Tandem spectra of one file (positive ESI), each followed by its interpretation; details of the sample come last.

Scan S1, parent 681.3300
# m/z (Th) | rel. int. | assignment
681.329 | 845 | C37H42FN8O4+ (precursor)
650.306 | 459 | 
649.302 | 1000 | C36H38FN8O3+ loss of CH4O
622.314 | 270 | C35H40N7O4+ loss of C2H2FN
608.294 | 328 | 
607.290 | 815 | 
564.303 | 228 | 
563.300 | 562 | 
503.241 | 262 | C27H31N6O4+
480.248 | 189 | 
Annotation: Ion C37H42FN8O4+; neutral C37H41FN8O4, RDBE 21; structure open. tR 6.2 min.

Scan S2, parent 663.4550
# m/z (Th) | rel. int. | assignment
663.455 | 128 | C42H64O4P+ (precursor)
608.396 | 123 | 
607.391 | 291 | C38H56O4P+ loss of C4H8
552.332 | 321 | 
551.327 | 573 | C34H48O4P+
496.267 | 369 | 
495.263 | 1000 | 
440.203 | 66 | 
439.199 | 363 | 
383.134 | 61 | 
Annotation: [M+H]+ of Tris(2,4-di-tert-butylphenyl)phosphate (C42H63O4P); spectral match. CC(C)(C)c1ccc(OP(=O)(Oc2ccc(C(C)(C)C)cc2C(C)(C)C)Oc2ccc(C(C)(C)C)cc2C(C)(C)C)c(C(C)(C)C)c1. tR 8.0 min.

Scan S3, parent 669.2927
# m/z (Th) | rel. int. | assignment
669.296 | 310 | C37H41N4O8+ (precursor)
652.285 | 380 | 
651.281 | 1000 | C37H39N4O7+ loss of H2O
609.232 | 133 | C34H33N4O7+ loss of C3H8O
592.263 | 370 | 
591.260 | 790 | C35H35N4O5+ loss of C2H6O3
577.203 | 123 | 
550.216 | 141 | 
549.214 | 392 | C32H29N4O5+
491.203 | 116 | C27H29N3O6+•
Annotation: Ion C37H41N4O8+, likely [M+H]+ of C37H40N4O8; structure open. Likely class: Tetrapyrroles and derivatives. tR 3.8 min.

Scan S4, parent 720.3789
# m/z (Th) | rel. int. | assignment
720.378 | 1000 | C40H47FN9O3+ (precursor)
622.337 | 9 | C35H42N8O3+•
556.255 | 7 | C32H30N9O+
500.261 | 5 | C32H35FNO3+
432.243 | 16 | 
431.239 | 63 | C29H32FO2+
313.113 | 10 | 
312.109 | 48 | C15H14N5O3+
282.078 | 7 | 
Annotation: The ion is best explained as C40H47FN9O3+. tR 2.5 min.

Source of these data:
Source: Moorena bouillonii
Instrument: impact HD
Sample metadata: material: cyanobacterial biomass; shrimp association: shrimp; setting: Guam; extract: dichloromethane-methanol (2:1); latitude and longitude as deposited: 13.27 N, 144.66 E
Project: Moorena bouillonii extracts
Repository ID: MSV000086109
